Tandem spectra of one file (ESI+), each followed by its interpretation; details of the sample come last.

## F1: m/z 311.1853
107.086:3 111.044:5[C6H7O2+] 149.096:6[C10H13O+ loss of C7H14O4] 153.055:8[C8H9O3+ loss of C9H18O2] 171.065:4 177.091:4[C11H13O2+ loss of C6H14O3] 181.050:4[C9H9O4+ loss of C8H18O] 181.086:3 181.122:3 191.107:5[C12H15O2+ loss of C5H12O3] 195.102:3 209.117:100[C12H17O3+ loss of C5H10O2] 237.112:79[C13H17O4+ loss of C4H10O] 255.123:27[C13H19O5+ loss of C4H8] 261.149:3 265.180:4[C16H25O3+ loss of CH2O2] 293.175:10[C17H25O4+ loss of H2O] 311.186:9[C17H27O5+ precursor]
Assignment: Best ion formula, uncertain: C17H27O5+. Eluted at 556 s.

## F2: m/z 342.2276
149.096:26[C10H13O+ loss of C8H19NO4] 155.070:7[C8H11O3+ loss of C10H21NO2] 165.091:17[C10H13O2+ loss of C8H19NO3] 187.148:8[C14H19+ loss of C4H13NO5] 191.107:58 209.117:9[C12H17O3+ loss of C6H15NO2] 215.143:16[C15H19O+ loss of C3H13NO4] 223.133:8[C13H19O3+ loss of C5H13NO2] 229.159:13[C16H21O+ loss of C2H11NO4] 247.170:8[C16H23O2+ loss of C2H9NO3] 251.091:11 257.154:12[C17H21O2+ loss of CH11NO3] 275.164:12[C17H23O3+ loss of CH9NO2] 279.196:89[C17H27O3+ loss of CH5NO2] 289.180:42[C18H25O3+ loss of 2 H2O + NH3] 307.155:9 307.190:100[C18H27O4+ loss of H2O + NH3] 325.201:27[C18H29O5+ loss of NH3]
Assignment: Likely formula C18H28O5 ([M+NH4]+, ion C18H32NO5+). Eluted at 555 s.

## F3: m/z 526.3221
81.034:22[C5H5O+] 81.070:11[C6H9+] 85.029:27[C4H5O2+] 85.101:16[C6H13+] 95.086:45[C7H11+] 97.028:19[C5H5O2+] 99.044:6[C5H7O2+] 109.028:100[C6H5O2+] 109.101:12[C8H13+] 127.039:96[C6H7O3+] 141.055:8[C7H9O3+] 151.148:5[C11H19+] 169.159:36[C11H21O+] 183.065:8[C9H11O4+] 201.076:25[C9H13O5+] 313.201:20 369.227:29 387.238:27
Assignment: Likely formula C24H44O11 ([M+NH4]+, ion C24H48NO11+). Class: Saccharolipids. Eluted at 556 s.

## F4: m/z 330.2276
98.984:80 107.086:23[C8H11+] 121.101:19[C9H13+] 133.101:21[C10H13+ loss of C7H19NO5] 151.112:19[C10H15O+ loss of C7H17NO4] 155.070:24[C8H11O3+ loss of C9H21NO2] 165.091:44[C10H13O2+ loss of C7H19NO3] 165.128:37[C11H17O+ loss of C6H15NO4] 167.107:21[C10H15O2+ loss of C7H17NO3] 193.123:30 211.133:44[C12H19O3+ loss of C5H13NO2] 213.112:30[C11H17O4+ loss of C6H15NO] 227.128:27[C12H19O4+ loss of C5H13NO] 249.185:100[C16H25O2+ loss of CH7NO3] 267.196:92[C16H27O3+ loss of CH5NO2] 277.180:96[C17H25O3+ loss of 2 H2O + NH3] 295.191:74[C17H27O4+ loss of H2O + NH3] 313.202:27[C17H29O5+ loss of NH3]
Assignment: The ion is C17H32NO5+. Eluted at 554 s.

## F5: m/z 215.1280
81.070:5[C6H9+ loss of C5H10O4] 95.086:6[C7H11+ loss of C4H8O4] 99.044:100[C5H7O2+ loss of C6H12O2] 109.065:4[C7H9O+ loss of C4H10O3] 109.101:4 115.039:10[C5H7O3+ loss of C6H12O] 123.081:6[C8H11O+ loss of C3H8O3] 131.070:3 137.096:6[C9H13O+ loss of C2H6O3] 137.133:7[C10H17+ loss of CH2O4] 155.107:22[C9H15O2+ loss of C2H4O2] 169.086:3 183.102:65[C10H15O3+ loss of CH4O] 197.117:5[C11H17O3+ loss of H2O] 215.128:9[C11H19O4+ precursor]
Assignment: The ion is C11H19O4+. Class: Keto acids and derivatives. Eluted at 553 s.

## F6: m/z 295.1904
85.029:59[C4H5O2+] 101.023:29[C4H5O3+ loss of C13H22O] 115.075:18[C6H11O2+ loss of C11H16O2] 119.086:22[C9H11+ loss of C8H16O4] 121.101:17[C9H13+ loss of C8H14O4] 133.101:24[C10H13+ loss of C7H14O4] 139.112:22[C9H15O+ loss of C8H12O3] 161.096:19[C11H13O+ loss of C6H14O3] 175.112:29[C12H15O+ loss of C5H12O3] 179.107:21[C11H15O2+ loss of C6H12O2] 193.122:37[C12H17O2+ loss of C5H10O2] 211.133:26[C12H19O3+ loss of C5H8O] 221.117:95[C13H17O3+ loss of C4H10O] 239.128:22[C13H19O4+ loss of C4H8] 249.185:16[C16H25O2+ loss of CH2O2] 263.164:29[C16H23O3+ loss of CH4O] 277.180:28[C17H25O3+ loss of H2O] 295.189:100[C17H27O4+ precursor]
Assignment: The ion is C17H27O4+. Eluted at 557 s.

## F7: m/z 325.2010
145.101:7[C11H13+ loss of C7H16O5] 149.096:44[C10H13O+ loss of C8H16O4] 163.112:7[C11H15O+ loss of C7H14O4] 173.096:9[C12H13O+ loss of C6H16O4] 187.148:14[C14H19+ loss of C4H10O5] 191.107:66[C12H15O2+ loss of C6H14O3] 215.143:24[C15H19O+ loss of C3H10O4] 223.133:11[C13H19O3+ loss of C5H10O2] 229.159:14[C16H21O+ loss of C2H8O4] 233.118:7 247.170:11[C16H23O2+ loss of C2H6O3] 257.154:17[C17H21O2+ loss of CH8O3] 275.165:14[C17H23O3+ loss of CH6O2] 279.196:100[C17H27O3+ loss of CH2O2] 289.180:39[C18H25O3+ loss of 2 H2O] 293.175:14[C17H25O4+ loss of CH4O] 307.191:37[C18H27O4+ loss of H2O] 325.199:6[C18H29O5+ precursor]
Assignment: The ion is C18H29O5+. Eluted at 554 s.

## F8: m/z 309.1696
81.070:12[C6H9+] 109.065:8[C7H9O+] 147.081:7[C10H11O+ loss of C7H14O4] 155.070:6[C8H11O3+ loss of C9H14O2] 162.100:6 165.091:6[C10H13O2+ loss of C7H12O3] 189.091:12[C12H13O2+ loss of C5H12O3] 190.095:20 193.086:6[C11H13O3+ loss of C6H12O2] 207.102:22[C12H15O3+ loss of C5H10O2] 208.105:8 249.148:10 263.164:90[C16H23O3+ loss of CH2O2] 264.168:27 273.149:7[C17H21O3+ loss of 2 H2O] 291.159:100[C17H23O4+ loss of H2O] 292.163:7 309.169:23[C17H25O5+ precursor]
Assignment: The ion is C17H25O5+. Eluted at 557 s.

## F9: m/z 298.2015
81.070:2 93.070:2 95.086:4[C7H11+] 109.101:3 123.044:5[C7H7O2+ loss of C9H21NO2] 133.101:6[C10H13+ loss of C6H15NO4] 137.096:2 151.112:12[C10H15O+ loss of C6H13NO3] 161.096:3 163.039:5[C9H7O3+ loss of C7H21NO] 179.107:76[C11H15O2+ loss of C5H13NO2] 207.102:5 221.154:3 235.169:100[C15H23O2+ loss of CH5NO2] 249.149:4[C15H21O3+ loss of CH7NO] 263.164:52[C16H23O3+ loss of H2O + NH3] 280.263:3 281.175:15[C16H25O4+ loss of NH3]
Assignment: Likely formula C16H24O4 ([M+NH4]+, ion C16H28NO4+). Eluted at 554 s.

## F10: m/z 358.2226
97.065:8[C6H9O+] 115.039:5[C5H7O3+] 137.096:7[C9H13O+] 165.091:99[C10H13O2+ loss of C8H19NO4] 179.107:27[C11H15O2+ loss of C7H17NO4] 183.065:13[C9H11O4+ loss of C9H21NO2] 193.086:10[C11H13O3+ loss of C7H19NO3] 207.102:69 209.154:6[C13H21O2+ loss of C5H11NO4] 211.097:7[C11H15O4+ loss of C7H17NO2] 221.117:9 225.112:100[C12H17O4+ loss of C6H15NO2] 239.128:13[C13H19O4+ loss of C5H13NO2] 249.149:8[C15H21O3+ loss of C3H11NO3] 291.159:16[C17H23O4+ loss of CH9NO2] 309.170:60[C17H25O5+ loss of CH7NO] 323.186:20[C18H27O5+ loss of H2O + NH3] 341.196:10[C18H29O6+ loss of NH3]
Assignment: Likely formula C18H28O6 ([M+NH4]+, ion C18H32NO6+). Eluted at 555 s.

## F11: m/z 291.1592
207.102:20[C12H15O3+ loss of C5H8O] 263.164:100[C16H23O3+ loss of CO] 273.149:2 291.159:54[C17H23O4+ precursor]
Assignment: The ion is C17H23O4+. Eluted at 552 s.

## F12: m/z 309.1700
207.102:15[C12H15O3+ loss of C5H10O2] 263.164:100[C16H23O3+ loss of CH2O2] 291.159:100[C17H23O4+ loss of H2O] 309.169:12[C17H25O5+ precursor]
Assignment: Likely formula C17H24O5 ([M+H]+, ion C17H25O5+). Eluted at 551 s.

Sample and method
Source given for the study: Ocean Environmental Samples
MS platform: Q Exactive
Study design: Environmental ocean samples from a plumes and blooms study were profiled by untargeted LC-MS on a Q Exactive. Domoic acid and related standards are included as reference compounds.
This injection: method: Q Exactive LC-MS
Title: 220420 PlumesBlooms EnvMetabOrbi
Keywords: Ocean
MassIVE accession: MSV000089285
